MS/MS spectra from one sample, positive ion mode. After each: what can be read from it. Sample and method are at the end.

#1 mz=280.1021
180.064, Intensität 100 C9H10NO3+; 134.058, Intensität 58 C8H8NO+; 216.086, Intensität 58 C9H14NO5+ loss of CH2O2 + H2O; 97.027, Intensität 51 C5H5O2+; 131.057, Intensität 48; 162.054, Intensität 44 C9H8NO2+; 198.074, Intensität 36 C9H12NO4+ loss of CH6O4; 262.127, Intensität 35
114.054, Intensität 34 C5H8NO2+; 226.070, Intensität 32 C10H12NO5+ loss of 3 H2O
Likely formula C10H17NO8 ([M+H]+, ion C10H18NO8+). (p = 0.93). Elutes at 0.3 min.
Possible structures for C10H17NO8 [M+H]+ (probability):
7% O=C(O)CCC(NCC1(O)OCC(O)C1O)C(=O)O (in silico)
4% O=C(O)CCC(NCC(=O)C(O)C(O)CO)C(=O)O (in silico)
4% NC(CCC(=O)O)C(=O)OCC1OC(O)C(O)C1O
85% other

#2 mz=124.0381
124.038, Intensität 100 precursor; 80.048, Intensität 57 C5H6N+ loss of CO2; 78.033, Intensität 47 C5H4N+ loss of CH2O2; 96.043, Intensität 19 C5H6NO+ loss of CO; 81.052, Intensität 9; 79.039, Intensität 8; 106.028, Intensität 7 C6H4NO+ loss of H2O; 84.960, Intensität 3
122.023, Intensität 2
Neutral formula C6H5NO2 ([M+H]+); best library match nicotinic acid, SMILES O=C(O)c1cccnc1. The isomer Isonicotinic acid (O=C(O)c1ccncc1) fits about as well. Compound class: Pyridines and derivatives. Elutes at 0.3 min.

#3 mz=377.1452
243.087, Intensität 100; 377.147, Intensität 31; 244.089, Intensität 21; 172.087, Intensität 17; 86.095, Intensität 14; 200.126, Intensität 13; 120.079, Intensität 8; 136.080, Intensität 8
216.078, Intensität 7 C16H10N+; 131.000, Intensität 7
Tentative: Riboflavin (C17H20N4O6, [M+H]+), Cc1cc2nc3c(=O)[nH]c(=O)nc-3n(CC(O)C(O)C(O)CO)c2cc1C, or a close isomer. Belongs to Pteridines and derivatives. Elutes at 2.8 min.

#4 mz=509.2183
411.249, Intensität 100 C24H36NaO4+ loss of H2O4S; 429.260, Intensität 33 C24H38NaO5+ loss of SO3; 412.253, Intensität 26; 430.264, Intensität 9; 413.260, Intensität 5 C24H38NaO4+ loss of O4S
Likely formula C24H38O8S ([M+Na]+, ion C24H38NaO8S+). Likely class: Steroids and steroid derivatives. (p = 0.99). Elutes at 4.4 min.
Possible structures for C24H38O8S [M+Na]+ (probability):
13% CC(CCC(=O)O)C1CCC2C3C(O)CC4CC(OS(=O)(=O)O)CCC4(C)C3CC(=O)C12C (in silico)
13% CC(CCC(=O)O)C1CCC2C3C(OS(=O)(=O)O)CC4CC(=O)CCC4(C)C3CC(O)C12C
3% CC(CCC(=O)O)C1CCC2C3C(=O)CC4CC(O)CCC4(C)C3CC(OS(=O)(=O)O)C12C (in silico)
71% other

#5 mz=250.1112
182.049, Intensität 100 C6H8N5S+ loss of C5H8; 134.044, Intensität 35 C5H4N5+; 165.021, Intensität 20 C6H5N4S+ loss of C5H11N; 194.049, Intensität 12 C7H8N5S+ loss of C4H8; 183.048, Intensität 11; 95.086, Intensität 11 C7H11+; 149.996, Intensität 6; 130.999, Intensität 5
184.043, Intensität 5; 167.024, Intensität 5
Likely formula C11H15N5S ([M+H]+, ion C11H16N5S+). Likely class: Imidazopyrimidines. (p = 0.97). Elutes at 4.5 min.
Possible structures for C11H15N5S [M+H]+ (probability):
34% N-(3-methylbut-2-enyl)-2-methylsulfanyl-7H-purin-6-amine, CSc1nc(NCC=C(C)C)c2[nH]cnc2n1
66% other

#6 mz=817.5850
355.263, Intensität 100 C24H35O2+; 373.273, Intensität 60 C24H37O3+; 356.266, Intensität 25; 374.276, Intensität 16; 337.252, Intensität 11; 159.116, Intensität 6 C12H15+; 391.282, Intensität 4; 319.241, Intensität 3
The ion is C48H81O10+. Likely class: Steroids and steroid derivatives. (p = 1.00). Elutes at 4.8 min.
Possible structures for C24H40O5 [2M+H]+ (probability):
30% cholic acid, CC(CCC(=O)O)C1CCC2C3C(O)CC4CC(O)CCC4(C)C3CC(O)C12C
70% other

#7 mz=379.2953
344.257, Intensität 100 C22H34NO2+ loss of H2O + NH3; 361.284, Intensität 81 C22H37N2O2+ loss of H2O; 175.075, Intensität 37 C11H11O2+; 273.184, Intensität 31; 163.073, Intensität 30 C10H11O2+; 147.078, Intensität 27 C10H11O+; 175.110, Intensität 24 C12H15O+; 151.074, Intensität 22 C9H11O2+
245.188, Intensität 22 C17H25O+; 255.173, Intensität 21
Likely formula C22H38N2O3 ([M+H]+, ion C22H39N2O3+). (p = 0.87). Elutes at 4.8 min.

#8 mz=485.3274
173.132, Intensität 100 C13H17+; 161.130, Intensität 60 C12H17+; 133.100, Intensität 57 C10H13+; 187.147, Intensität 54 C14H19+; 147.116, Intensität 53 C11H15+; 159.116, Intensität 51 C12H15+; 175.146, Intensität 50 C13H19+; 189.162, Intensität 43 C14H21+
119.085, Intensität 36 C9H11+; 201.163, Intensität 34 C15H21+
Likely formula C30H44O5 ([M+H]+, ion C30H45O5+). Likely class: Prenol lipids. (p = 0.80). Elutes at 5.2 min.

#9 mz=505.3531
411.288, Intensität 100 C27H39O3+ loss of C3H10O3; 159.116, Intensität 79 C12H15+; 173.131, Intensität 54 C13H17+; 175.146, Intensität 47 C13H19+; 145.100, Intensität 45 C11H13+; 161.131, Intensität 42 C12H17+; 187.147, Intensität 42 C14H19+; 469.329, Intensität 39 C30H45O4+ loss of 2 H2O
412.294, Intensität 37; 189.163, Intensität 36 C14H21+
Likely formula C30H48O6 ([M+H]+, ion C30H49O6+). Likely class: Prenol lipids. (p = 0.94). Elutes at 5.2 min.
Possible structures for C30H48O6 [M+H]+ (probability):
11% Myrianthic acid, CC1CCC2(C(=O)O)CCC3(C)C(=CCC4C5(C)CC(O)C(O)C(C)(CO)C5CCC43C)C2C1(C)O
3% 1,2,3,19-Tetrahydroxyurs-12-en-28-oic acid, CC1CCC2(C(=O)O)CCC3(C)C(=CCC4C5(C)C(O)C(O)C(O)C(C)(C)C5CCC43C)C2C1(C)O
86% other

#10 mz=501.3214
159.116, Intensität 100 C12H15+; 175.146, Intensität 87 C13H19+; 185.130, Intensität 86 C14H17+; 437.303, Intensität 79 C29H41O3+ loss of CH2O2 + H2O; 483.311, Intensität 75 C30H43O5+ loss of H2O; 231.137, Intensität 72 C15H19O2+; 173.132, Intensität 71 C13H17+; 465.297, Intensität 62 C30H41O4+ loss of 2 H2O
455.314, Intensität 60 C29H43O4+ loss of CH2O2; 217.160, Intensität 59
The ion is C30H45O6+. (p = 1.00). Elutes at 5.6 min.

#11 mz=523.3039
523.300, Intensität 100 precursor; 469.270, Intensität 7; 505.288, Intensität 6 C30H42NaO5+ loss of H2O; 461.296, Intensität 5 C29H42NaO3+ loss of CH2O3; 450.259, Intensität 4; 435.245, Intensität 4; 449.259, Intensität 3; 414.247, Intensität 3
431.242, Intensität 3 C25H35O6+ loss of C5H9Na; 433.252, Intensität 3
Likely formula C30H44O6 ([M+Na]+, ion C30H44NaO6+). This ion alone may not settle the call. (p = 0.90). Elutes at 5.6 min.

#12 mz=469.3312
203.179, Intensität 100 C15H23+; 173.131, Intensität 98 C13H17+; 187.147, Intensität 97 C14H19+; 149.131, Intensität 89 C11H17+; 191.179, Intensität 85 C14H23+; 161.131, Intensität 83 C12H17+; 233.151, Intensität 74 C15H21O2+; 147.116, Intensität 67 C11H15+
159.117, Intensität 63 C12H15+; 435.248, Intensität 61
The ion is C30H45O4+. Likely class: Prenol lipids. (p = 1.00). Elutes at 5.6 min.

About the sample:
Sample origin: Mus musculus
Instrument: maXis
Material: feces
Genotype: TH-Cre
Time: before C21
Treatment: activating DREADD virus with C21
Accession: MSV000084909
